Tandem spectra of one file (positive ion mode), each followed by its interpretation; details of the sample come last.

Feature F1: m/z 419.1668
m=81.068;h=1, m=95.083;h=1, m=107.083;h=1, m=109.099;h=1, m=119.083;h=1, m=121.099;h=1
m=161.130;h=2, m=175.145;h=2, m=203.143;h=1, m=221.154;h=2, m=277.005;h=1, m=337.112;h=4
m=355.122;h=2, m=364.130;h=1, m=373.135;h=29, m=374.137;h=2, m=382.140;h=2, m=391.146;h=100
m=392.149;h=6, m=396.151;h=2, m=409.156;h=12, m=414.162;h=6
Unknown. Eluted at 315 s.

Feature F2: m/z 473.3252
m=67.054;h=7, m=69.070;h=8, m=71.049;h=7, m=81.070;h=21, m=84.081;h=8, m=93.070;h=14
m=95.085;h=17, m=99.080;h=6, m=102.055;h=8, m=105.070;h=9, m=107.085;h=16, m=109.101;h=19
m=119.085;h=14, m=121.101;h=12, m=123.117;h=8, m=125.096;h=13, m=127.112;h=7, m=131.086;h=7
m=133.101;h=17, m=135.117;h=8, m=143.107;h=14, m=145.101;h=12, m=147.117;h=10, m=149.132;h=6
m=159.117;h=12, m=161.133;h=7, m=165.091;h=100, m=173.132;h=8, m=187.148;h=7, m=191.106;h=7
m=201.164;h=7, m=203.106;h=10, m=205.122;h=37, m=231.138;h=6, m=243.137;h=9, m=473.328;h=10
The ion is C29H45O5+. Class: Prenol lipids. Estimated probability 1.00. Eluted at 316 s.
Possible structures for C29H44O5 [M+H]+ (probability): COc1cc(C)c(OC)c(CC=C(C)CC(O)C=C(C)CCCC(C)C(=O)CC2OC2(C)C)c1: 5%; COc1cc(C)c(OC)c(CC=C(C)CC(=O)C=C(C)CCCC(C)C(=O)CCC(C)(C)O)c1: 4%; COc1cc(C)c(OC)c(CC=C(C)CC(O)C=C(C)CCC=C(C)C2CC(O)C(C)(C)O2)c1: 4%; COc1cc(C)c(OC)c(CC=C(C)CC(=O)CC2(C)CCCC2(C)C(=O)CCC(C)(C)O)c1: 3%; COc1cc(C)c(OC)c(CC=C(C)CC(=O)C=C(C)CCC=C(C)CCC(O)C(C)(C)O)c1: 3%; something else: 81%
Annotated peaks: 473.328: C29H45O5+ (precursor); 243.137: C16H19O2+; 231.138: C15H19O2+; 205.122: C13H17O2+; 203.106: C13H15O2+; 201.164: C15H21+; 191.106: C12H15O2+; 187.148: C14H19+; 173.132: C13H17+; 165.091: C10H13O2+; 161.133: C12H17+; 159.117: C12H15+; 149.132: C11H17+; 147.117: C11H15+; 145.101: C11H13+; 143.107: C8H15O2+; 135.117: C10H15+; 131.086: C10H11+; 127.112: C8H15O+; 125.096: C8H13O+; 123.117: C9H15+; 119.085: C9H11+; 109.101: C8H13+; 107.085: C8H11+; 105.070: C8H9+; 99.080: C6H11O+; 95.085: C7H11+; 93.070: C7H9+; 81.070: C6H9+; 71.049: C4H7O+; 69.070: C5H9+; 67.054: C5H7+

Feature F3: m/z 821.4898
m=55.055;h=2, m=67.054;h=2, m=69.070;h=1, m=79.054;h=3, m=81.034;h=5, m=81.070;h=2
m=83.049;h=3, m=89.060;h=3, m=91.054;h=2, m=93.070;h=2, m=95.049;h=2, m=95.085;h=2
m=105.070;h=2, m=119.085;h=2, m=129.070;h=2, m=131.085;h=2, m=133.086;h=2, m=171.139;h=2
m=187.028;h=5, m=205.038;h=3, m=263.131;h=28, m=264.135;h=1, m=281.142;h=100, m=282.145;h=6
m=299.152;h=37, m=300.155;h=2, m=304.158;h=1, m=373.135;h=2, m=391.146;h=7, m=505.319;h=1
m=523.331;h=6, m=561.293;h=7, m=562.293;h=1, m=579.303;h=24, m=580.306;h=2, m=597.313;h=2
No annotation. Eluted at 317 s.

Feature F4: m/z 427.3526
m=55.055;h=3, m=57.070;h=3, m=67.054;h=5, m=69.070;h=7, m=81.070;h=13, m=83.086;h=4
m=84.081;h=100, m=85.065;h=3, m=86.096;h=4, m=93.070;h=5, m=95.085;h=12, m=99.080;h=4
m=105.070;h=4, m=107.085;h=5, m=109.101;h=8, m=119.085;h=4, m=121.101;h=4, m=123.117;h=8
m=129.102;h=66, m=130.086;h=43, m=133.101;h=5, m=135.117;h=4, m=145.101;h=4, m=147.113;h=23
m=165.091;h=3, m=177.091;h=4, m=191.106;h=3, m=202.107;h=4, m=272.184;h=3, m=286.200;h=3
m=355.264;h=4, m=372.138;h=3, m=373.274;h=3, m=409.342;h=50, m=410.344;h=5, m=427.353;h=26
Likely formula C24H46N2O4 ([M+H]+, ion C24H47N2O4+). Class: Carboxylic acids and derivatives. Estimated probability 0.96. Eluted at 323 s.
Annotated peaks: 427.353: C24H47N2O4+ (precursor); 409.342: C24H45N2O3+ (loss of H2O); 177.091: C11H13O2+; 147.113: C6H15N2O2+; 135.117: C10H15+; 130.086: C6H12NO2+; 129.102: C6H13N2O+; 123.117: C9H15+; 109.101: C8H13+; 107.085: C8H11+; 105.070: C8H9+; 95.085: C7H11+; 93.070: C7H9+; 86.096: C5H12N+; 84.081: C5H10N+; 81.070: C6H9+; 69.070: C5H9+; 67.054: C5H7+

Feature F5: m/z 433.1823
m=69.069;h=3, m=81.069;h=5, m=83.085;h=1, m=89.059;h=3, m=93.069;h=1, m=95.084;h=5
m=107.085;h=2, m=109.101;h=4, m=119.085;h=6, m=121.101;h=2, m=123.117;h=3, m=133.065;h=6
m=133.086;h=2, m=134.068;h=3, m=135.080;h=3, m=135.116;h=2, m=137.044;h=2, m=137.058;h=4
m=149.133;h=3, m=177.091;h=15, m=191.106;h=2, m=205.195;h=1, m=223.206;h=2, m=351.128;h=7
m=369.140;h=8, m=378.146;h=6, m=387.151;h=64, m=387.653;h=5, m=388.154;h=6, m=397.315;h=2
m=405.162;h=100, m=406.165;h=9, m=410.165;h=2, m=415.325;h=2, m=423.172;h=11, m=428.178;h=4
No confident match or formula. Eluted at 324 s.

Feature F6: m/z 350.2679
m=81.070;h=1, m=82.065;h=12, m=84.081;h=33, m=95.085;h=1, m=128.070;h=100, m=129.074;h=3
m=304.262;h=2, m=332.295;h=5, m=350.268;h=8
The ion is C21H36NO3+. Class: Carboxylic acids and derivatives. Estimated probability 0.97. Eluted at 330 s.
Annotated peaks: 350.268: C21H36NO3+ (precursor); 128.070: C6H10NO2+; 84.081: C5H10N+; 82.065: C5H8N+

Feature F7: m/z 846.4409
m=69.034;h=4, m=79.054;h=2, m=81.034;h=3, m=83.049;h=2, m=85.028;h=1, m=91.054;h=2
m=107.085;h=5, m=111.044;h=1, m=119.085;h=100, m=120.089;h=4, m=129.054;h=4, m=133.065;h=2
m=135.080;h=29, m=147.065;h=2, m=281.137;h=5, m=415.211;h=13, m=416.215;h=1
Unknown. Eluted at 330 s.

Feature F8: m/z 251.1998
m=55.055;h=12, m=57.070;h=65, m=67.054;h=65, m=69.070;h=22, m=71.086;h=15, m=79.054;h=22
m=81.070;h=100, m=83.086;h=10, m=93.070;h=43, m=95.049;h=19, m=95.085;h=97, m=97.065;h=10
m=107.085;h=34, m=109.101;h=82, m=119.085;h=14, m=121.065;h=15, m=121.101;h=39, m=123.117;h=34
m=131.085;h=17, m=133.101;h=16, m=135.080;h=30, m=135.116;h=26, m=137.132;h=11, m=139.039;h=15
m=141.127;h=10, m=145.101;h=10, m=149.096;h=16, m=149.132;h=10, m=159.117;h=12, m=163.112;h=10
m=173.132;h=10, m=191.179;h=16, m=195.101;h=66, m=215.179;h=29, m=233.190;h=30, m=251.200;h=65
The ion is C16H27O2+. Estimated probability 1.00. Eluted at 334 s.
Annotated peaks: 251.200: C16H27O2+ (precursor); 233.190: C16H25O+ (loss of H2O); 215.179: C16H23+ (loss of 2 H2O); 191.179: C14H23+ (loss of C2H4O2); 173.132: C13H17+ (loss of C3H10O2); 163.112: C11H15O+ (loss of C5H12O); 149.132: C11H17+ (loss of C5H10O2); 149.096: C10H13O+ (loss of C6H14O); 141.127: C9H17O+ (loss of C7H10O); 137.132: C10H17+ (loss of C6H10O2); 135.116: C10H15+ (loss of C6H12O2); 135.080: C9H11O+ (loss of C7H16O); 131.085: C10H11+ (loss of C6H16O2); 123.117: C9H15+ (loss of C7H12O2); 121.065: C8H9O+ (loss of C8H18O); 119.085: C9H11+ (loss of C7H16O2); 109.101: C8H13+ (loss of C8H14O2); 107.085: C8H11+ (loss of C8H16O2); 97.065: C6H9O+ (loss of C10H18O); 95.085: C7H11+ (loss of C9H16O2); 95.049: C6H7O+ (loss of C10H20O); 93.070: C7H9+ (loss of C9H18O2); 83.086: C6H11+ (loss of C10H16O2); 81.070: C6H9+ (loss of C10H18O2); 79.054: C6H7+ (loss of C10H20O2); 71.086: C5H11+ (loss of C11H16O2); 69.070: C5H9+ (loss of C11H18O2); 67.054: C5H7+ (loss of C11H20O2); 57.070: C4H9+ (loss of C12H18O2); 55.055: C4H7+ (loss of C12H20O2)

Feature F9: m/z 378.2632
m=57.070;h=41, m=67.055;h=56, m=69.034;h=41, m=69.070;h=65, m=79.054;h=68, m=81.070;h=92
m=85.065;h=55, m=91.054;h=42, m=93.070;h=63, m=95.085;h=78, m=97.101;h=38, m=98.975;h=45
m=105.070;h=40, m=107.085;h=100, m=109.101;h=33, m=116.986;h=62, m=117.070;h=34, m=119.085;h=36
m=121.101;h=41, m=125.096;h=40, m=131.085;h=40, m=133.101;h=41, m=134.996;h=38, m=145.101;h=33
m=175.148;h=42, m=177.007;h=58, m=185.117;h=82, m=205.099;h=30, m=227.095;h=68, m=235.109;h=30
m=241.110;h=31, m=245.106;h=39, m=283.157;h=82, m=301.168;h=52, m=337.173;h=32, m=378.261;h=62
The ion is C22H36NO4+. Estimated probability 0.97. Eluted at 338 s.
Annotated peaks: 378.261: C22H36NO4+ (precursor); 185.117: C10H17O3+ (loss of C12H19NO); 175.148: C13H19+; 145.101: C11H13+; 131.085: C10H11+; 125.096: C8H13O+; 119.085: C9H11+; 117.070: C9H9+; 109.101: C8H13+; 107.085: C8H11+; 105.070: C8H9+; 97.101: C7H13+; 95.085: C7H11+; 93.070: C7H9+; 91.054: C7H7+; 85.065: C5H9O+; 81.070: C6H9+; 79.054: C6H7+; 69.070: C5H9+; 69.034: C4H5O+; 67.055: C5H7+; 57.070: C4H9+

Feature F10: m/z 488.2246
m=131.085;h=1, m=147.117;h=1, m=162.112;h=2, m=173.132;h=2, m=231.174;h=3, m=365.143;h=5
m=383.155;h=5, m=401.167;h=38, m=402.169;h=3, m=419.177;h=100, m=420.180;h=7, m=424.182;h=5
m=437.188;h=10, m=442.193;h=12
No confident match or formula. Eluted at 345 s.

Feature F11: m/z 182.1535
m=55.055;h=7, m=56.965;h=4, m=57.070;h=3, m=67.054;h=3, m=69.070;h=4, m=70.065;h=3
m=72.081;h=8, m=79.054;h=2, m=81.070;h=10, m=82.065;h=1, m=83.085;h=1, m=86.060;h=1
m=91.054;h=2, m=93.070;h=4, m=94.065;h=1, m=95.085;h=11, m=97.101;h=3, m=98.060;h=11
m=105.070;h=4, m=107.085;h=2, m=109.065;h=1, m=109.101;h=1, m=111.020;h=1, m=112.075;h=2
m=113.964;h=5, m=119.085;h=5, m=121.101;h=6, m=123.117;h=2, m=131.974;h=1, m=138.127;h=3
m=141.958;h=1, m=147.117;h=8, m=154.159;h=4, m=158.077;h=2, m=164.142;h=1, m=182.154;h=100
The ion is C11H20NO+. Estimated probability 0.98. Eluted at 346 s.
Annotated peaks: 182.154: C11H20NO+ (precursor); 154.159: C10H20N+ (loss of CO); 147.117: C11H15+ (loss of H2O + NH3); 138.127: C9H16N+ (loss of C2H4O); 123.117: C9H15+ (loss of C2H5NO); 119.085: C9H11+ (loss of C2H9NO); 112.075: C6H10NO+ (loss of C5H10); 109.101: C8H13+ (loss of C3H7NO); 109.065: C7H9O+ (loss of C4H11N); 107.085: C8H11+ (loss of C3H9NO); 105.070: C8H9+ (loss of C3H11NO); 98.060: C5H8NO+ (loss of C6H12); 97.101: C7H13+ (loss of C4H7NO); 95.085: C7H11+ (loss of C4H9NO); 94.065: C6H8N+ (loss of C5H12O); 93.070: C7H9+ (loss of C4H11NO); 91.054: C7H7+ (loss of C4H13NO); 86.060: C4H8NO+ (loss of C7H12); 83.085: C6H11+ (loss of C5H9NO); 82.065: C5H8N+ (loss of C6H12O); 81.070: C6H9+ (loss of C5H11NO); 79.054: C6H7+ (loss of C5H13NO); 72.081: C4H10N+ (loss of C7H10O); 70.065: C4H8N+ (loss of C7H12O); 69.070: C5H9+ (loss of C6H11NO); 67.054: C5H7+ (loss of C6H13NO); 57.070: C4H9+ (loss of C7H11NO); 55.055: C4H7+ (loss of C7H13NO)

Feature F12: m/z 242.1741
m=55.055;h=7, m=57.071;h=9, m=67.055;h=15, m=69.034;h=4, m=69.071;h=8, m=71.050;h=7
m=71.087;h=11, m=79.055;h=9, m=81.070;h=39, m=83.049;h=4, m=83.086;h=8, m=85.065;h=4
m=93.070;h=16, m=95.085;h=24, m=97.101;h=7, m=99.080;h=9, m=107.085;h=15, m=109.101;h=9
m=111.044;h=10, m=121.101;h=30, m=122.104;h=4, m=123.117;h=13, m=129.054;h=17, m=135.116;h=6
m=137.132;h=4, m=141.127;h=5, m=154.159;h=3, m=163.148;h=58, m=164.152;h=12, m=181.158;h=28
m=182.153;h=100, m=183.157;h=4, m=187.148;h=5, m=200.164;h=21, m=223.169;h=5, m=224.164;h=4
The ion is C13H24NO3+. Another ion of the same compound would help confirm this. Estimated probability 0.98. Eluted at 346 s.
Annotated peaks: 200.164: C11H22NO2+ (loss of C2H2O); 182.153: C11H20NO+ (loss of C2H4O2); 181.158: C12H21O+ (loss of CH3NO2); 163.148: C12H19+ (loss of CH5NO3); 141.127: C9H17O+ (loss of C4H7NO2); 135.116: C10H15+ (loss of C3H9NO3); 129.054: C6H9O3+ (loss of C7H15N); 123.117: C9H15+ (loss of C4H9NO3); 111.044: C6H7O2+ (loss of C7H17NO); 109.101: C8H13+ (loss of C5H11NO3); 107.085: C8H11+ (loss of C5H13NO3); 99.080: C6H11O+ (loss of C7H13NO2); 97.101: C7H13+ (loss of C6H11NO3); 95.085: C7H11+ (loss of C6H13NO3); 93.070: C7H9+ (loss of C6H15NO3); 83.086: C6H11+ (loss of C7H13NO3); 83.049: C5H7O+ (loss of C8H17NO2); 81.070: C6H9+ (loss of C7H15NO3); 79.055: C6H7+ (loss of C7H17NO3)

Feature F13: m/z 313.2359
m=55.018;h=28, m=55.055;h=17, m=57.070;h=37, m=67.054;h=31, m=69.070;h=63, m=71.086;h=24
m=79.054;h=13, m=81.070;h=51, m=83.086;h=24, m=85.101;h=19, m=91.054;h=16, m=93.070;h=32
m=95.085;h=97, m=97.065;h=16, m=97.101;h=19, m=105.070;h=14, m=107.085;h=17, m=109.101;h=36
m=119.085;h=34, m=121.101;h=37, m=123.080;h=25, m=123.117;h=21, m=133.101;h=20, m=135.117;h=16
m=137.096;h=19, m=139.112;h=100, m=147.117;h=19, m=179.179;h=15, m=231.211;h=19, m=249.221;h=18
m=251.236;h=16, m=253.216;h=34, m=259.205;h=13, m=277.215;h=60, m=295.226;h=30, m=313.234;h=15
Level 3: related to the [M+H]+ ion of Nephromopsic acid, CCCCCCCCCCCCCC1OC(=O)C(C)C1C(=O)O, with -CH2 (-14.0157 Da). Likely C18H32O4, observed as [M+H]+. The formula is firmer than the structure. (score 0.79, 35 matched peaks). Eluted at 350 s.
Annotated peaks: 313.234: C18H33O4+ (precursor); 295.226: C18H31O3+ (loss of H2O); 277.215: C18H29O2+ (loss of 2 H2O); 259.205: C18H27O+ (loss of 3 H2O); 249.221: C17H29O+ (loss of CH2O2 + H2O); 231.211: C17H27+ (loss of CH6O4); 147.117: C11H15+ (loss of C7H18O4); 137.096: C9H13O+ (loss of C9H20O3); 135.117: C10H15+ (loss of C8H18O4); 123.117: C9H15+ (loss of C9H18O4); 123.080: C8H11O+ (loss of C10H22O3); 119.085: C9H11+ (loss of C9H22O4); 109.101: C8H13+; 107.085: C8H11+; 105.070: C8H9+; 97.101: C7H13+; 97.065: C6H9O+; 95.085: C7H11+; 93.070: C7H9+; 91.054: C7H7+; 85.101: C6H13+; 83.086: C6H11+; 81.070: C6H9+; 79.054: C6H7+; 71.086: C5H11+; 69.070: C5H9+; 67.054: C5H7+; 57.070: C4H9+; 55.055: C4H7+

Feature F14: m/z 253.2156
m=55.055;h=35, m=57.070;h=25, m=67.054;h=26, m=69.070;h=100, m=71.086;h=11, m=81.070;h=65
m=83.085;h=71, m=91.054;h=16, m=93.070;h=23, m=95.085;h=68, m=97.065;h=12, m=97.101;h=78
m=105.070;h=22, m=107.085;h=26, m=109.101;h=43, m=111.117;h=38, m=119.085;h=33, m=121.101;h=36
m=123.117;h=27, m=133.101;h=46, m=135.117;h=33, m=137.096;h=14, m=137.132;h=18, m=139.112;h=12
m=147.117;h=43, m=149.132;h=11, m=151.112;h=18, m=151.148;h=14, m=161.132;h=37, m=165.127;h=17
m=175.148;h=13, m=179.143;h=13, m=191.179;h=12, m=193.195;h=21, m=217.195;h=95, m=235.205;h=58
The ion is C16H29O2+. Class: Fatty Acyls. Estimated probability 1.00. Eluted at 351 s.
Annotated peaks: 235.205: C16H27O+ (loss of H2O); 217.195: C16H25+ (loss of 2 H2O); 193.195: C14H25+ (loss of C2H4O2); 191.179: C14H23+ (loss of C2H6O2); 179.143: C12H19O+ (loss of C4H10O); 175.148: C13H19+ (loss of C3H10O2); 165.127: C11H17O+ (loss of C5H12O); 151.148: C11H19+ (loss of C5H10O2); 151.112: C10H15O+ (loss of C6H14O); 149.132: C11H17+ (loss of C5H12O2); 139.112: C9H15O+ (loss of C7H14O); 137.132: C10H17+ (loss of C6H12O2); 137.096: C9H13O+ (loss of C7H16O); 135.117: C10H15+ (loss of C6H14O2); 123.117: C9H15+ (loss of C7H14O2); 119.085: C9H11+ (loss of C7H18O2); 111.117: C8H15+ (loss of C8H14O2); 109.101: C8H13+ (loss of C8H16O2); 107.085: C8H11+ (loss of C8H18O2); 105.070: C8H9+ (loss of C8H20O2); 97.101: C7H13+ (loss of C9H16O2); 97.065: C6H9O+ (loss of C10H20O); 95.085: C7H11+ (loss of C9H18O2); 93.070: C7H9+ (loss of C9H20O2); 91.054: C7H7+ (loss of C9H22O2); 83.085: C6H11+ (loss of C10H18O2); 81.070: C6H9+ (loss of C10H20O2); 71.086: C5H11+ (loss of C11H18O2); 69.070: C5H9+ (loss of C11H20O2); 67.054: C5H7+ (loss of C11H22O2); 57.070: C4H9+ (loss of C12H20O2); 55.055: C4H7+ (loss of C12H22O2)

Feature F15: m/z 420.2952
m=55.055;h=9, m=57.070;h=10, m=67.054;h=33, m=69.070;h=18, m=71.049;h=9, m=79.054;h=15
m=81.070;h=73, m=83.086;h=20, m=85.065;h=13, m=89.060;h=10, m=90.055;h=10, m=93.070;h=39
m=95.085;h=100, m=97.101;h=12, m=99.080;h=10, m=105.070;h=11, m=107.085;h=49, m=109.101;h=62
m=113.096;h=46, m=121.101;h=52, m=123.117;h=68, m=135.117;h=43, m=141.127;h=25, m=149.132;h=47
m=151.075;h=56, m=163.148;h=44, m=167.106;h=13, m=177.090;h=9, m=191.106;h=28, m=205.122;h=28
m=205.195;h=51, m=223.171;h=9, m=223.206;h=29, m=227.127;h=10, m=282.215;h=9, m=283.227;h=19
Likely formula C21H38O7 ([M+NH4]+, ion C21H42NO7+). Estimated probability 0.97. Eluted at 352 s.
Annotated peaks: 283.227: C17H31O3+ (loss of C4H11NO4); 227.127: C12H19O4+ (loss of C9H23NO3); 223.206: C15H27O+ (loss of C6H15NO6); 205.195: C15H25+; 205.122: C13H17O2+; 191.106: C12H15O2+; 177.090: C11H13O2+; 167.106: C10H15O2+; 163.148: C12H19+; 151.075: C9H11O2+; 149.132: C11H17+; 141.127: C9H17O+; 135.117: C10H15+; 123.117: C9H15+; 113.096: C7H13O+; 109.101: C8H13+; 107.085: C8H11+; 105.070: C8H9+; 99.080: C6H11O+; 97.101: C7H13+; 95.085: C7H11+; 93.070: C7H9+; 89.060: C4H9O2+; 85.065: C5H9O+; 83.086: C6H11+; 81.070: C6H9+; 79.054: C6H7+; 71.049: C4H7O+; 69.070: C5H9+; 67.054: C5H7+; 57.070: C4H9+; 55.055: C4H7+

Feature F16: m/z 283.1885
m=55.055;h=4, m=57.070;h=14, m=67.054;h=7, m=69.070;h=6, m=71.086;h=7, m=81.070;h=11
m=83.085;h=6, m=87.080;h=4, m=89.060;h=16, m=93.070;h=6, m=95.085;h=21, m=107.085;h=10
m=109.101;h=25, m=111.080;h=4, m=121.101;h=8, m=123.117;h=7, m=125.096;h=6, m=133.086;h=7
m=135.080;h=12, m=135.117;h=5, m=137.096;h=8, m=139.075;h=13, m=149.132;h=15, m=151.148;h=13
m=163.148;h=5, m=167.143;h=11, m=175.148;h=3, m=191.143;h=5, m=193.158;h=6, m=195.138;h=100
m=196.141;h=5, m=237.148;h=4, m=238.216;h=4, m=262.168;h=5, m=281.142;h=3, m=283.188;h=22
Likely formula C16H26O4 ([M+H]+, ion C16H27O4+). Estimated probability 0.93. Eluted at 353 s.
Annotated peaks: 283.188: C16H27O4+ (precursor); 195.138: C12H19O2+ (loss of C4H8O2); 193.158: C13H21O+ (loss of C3H6O3); 191.143: C13H19O+ (loss of C3H8O3); 167.143: C11H19O+ (loss of C5H8O3); 163.148: C12H19+ (loss of C4H8O4); 151.148: C11H19+ (loss of C5H8O4); 149.132: C11H17+ (loss of C5H10O4); 139.075: C8H11O2+ (loss of C8H16O2); 137.096: C9H13O+ (loss of C7H14O3); 135.117: C10H15+ (loss of C6H12O4); 135.080: C9H11O+ (loss of C7H16O3); 125.096: C8H13O+ (loss of C8H14O3); 123.117: C9H15+ (loss of C7H12O4); 109.101: C8H13+ (loss of C8H14O4); 107.085: C8H11+ (loss of C8H16O4); 95.085: C7H11+ (loss of C9H16O4); 93.070: C7H9+ (loss of C9H18O4); 83.085: C6H11+; 81.070: C6H9+; 71.086: C5H11+; 69.070: C5H9+; 67.054: C5H7+; 57.070: C4H9+; 55.055: C4H7+

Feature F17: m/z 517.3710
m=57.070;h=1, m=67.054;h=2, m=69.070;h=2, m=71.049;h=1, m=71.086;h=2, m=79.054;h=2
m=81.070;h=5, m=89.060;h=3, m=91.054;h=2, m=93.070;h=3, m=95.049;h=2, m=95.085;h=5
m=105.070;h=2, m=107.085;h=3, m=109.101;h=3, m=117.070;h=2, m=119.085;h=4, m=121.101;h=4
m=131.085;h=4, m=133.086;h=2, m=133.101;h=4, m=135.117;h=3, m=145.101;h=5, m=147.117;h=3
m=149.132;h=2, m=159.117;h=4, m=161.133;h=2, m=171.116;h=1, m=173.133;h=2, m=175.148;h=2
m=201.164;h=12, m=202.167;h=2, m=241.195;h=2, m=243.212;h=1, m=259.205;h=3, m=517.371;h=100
Likely formula C26H54O8 ([M+Na]+, ion C26H54NaO8+). Another ion of the same compound would help confirm this. Estimated probability 0.92. Eluted at 360 s.
Annotated peaks: 517.371: C26H54NaO8+ (precursor); 259.205: C18H27O+; 243.212: C18H27+; 241.195: C18H25+; 201.164: C15H21+; 175.148: C13H19+; 173.133: C13H17+; 171.116: C13H15+; 161.133: C12H17+; 159.117: C12H15+; 149.132: C11H17+; 147.117: C11H15+; 145.101: C11H13+; 135.117: C10H15+; 131.085: C10H11+; 119.085: C9H11+; 117.070: C9H9+; 109.101: C8H13+; 107.085: C8H11+; 105.070: C8H9+; 95.085: C7H11+; 95.049: C6H7O+; 93.070: C7H9+; 91.054: C7H7+; 89.060: C4H9O2+; 81.070: C6H9+; 79.054: C6H7+; 71.086: C5H11+; 71.049: C4H7O+; 69.070: C5H9+; 67.054: C5H7+; 57.070: C4H9+

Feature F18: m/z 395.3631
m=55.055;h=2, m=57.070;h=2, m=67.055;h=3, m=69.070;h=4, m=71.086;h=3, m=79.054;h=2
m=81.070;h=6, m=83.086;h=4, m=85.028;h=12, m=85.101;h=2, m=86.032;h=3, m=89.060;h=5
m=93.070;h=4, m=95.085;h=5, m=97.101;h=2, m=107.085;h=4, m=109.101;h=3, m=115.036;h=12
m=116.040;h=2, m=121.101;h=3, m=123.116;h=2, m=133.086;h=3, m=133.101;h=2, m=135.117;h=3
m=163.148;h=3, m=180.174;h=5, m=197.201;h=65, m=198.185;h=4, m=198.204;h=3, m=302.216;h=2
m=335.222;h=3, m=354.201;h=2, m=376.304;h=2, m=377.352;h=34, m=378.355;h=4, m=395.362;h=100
Ion formula probably C24H47N2O2+. Estimated probability 0.83. Eluted at 361 s.
Annotated peaks: 395.362: C24H47N2O2+ (precursor); 377.352: C24H45N2O+ (loss of H2O); 198.185: C12H24NO+ (loss of C12H23NO); 197.201: C12H25N2+ (loss of C12H22O2); 180.174: C12H22N+; 163.148: C12H19+; 135.117: C10H15+; 109.101: C8H13+; 107.085: C8H11+; 95.085: C7H11+; 93.070: C7H9+; 85.028: C4H5O2+; 83.086: C6H11+; 81.070: C6H9+; 71.086: C5H11+; 69.070: C5H9+; 67.055: C5H7+

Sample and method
Species: Homo sapiens
MS platform: Q Exactive
Study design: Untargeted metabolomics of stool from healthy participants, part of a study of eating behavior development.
Clinical group: healthy
Material: stool
Extract: ethanol-water (9:1)
Method: C18 RP-UHPLC, Q Exactive, positive mode
Dataset: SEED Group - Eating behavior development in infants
Tags: Metabolomics
MassIVE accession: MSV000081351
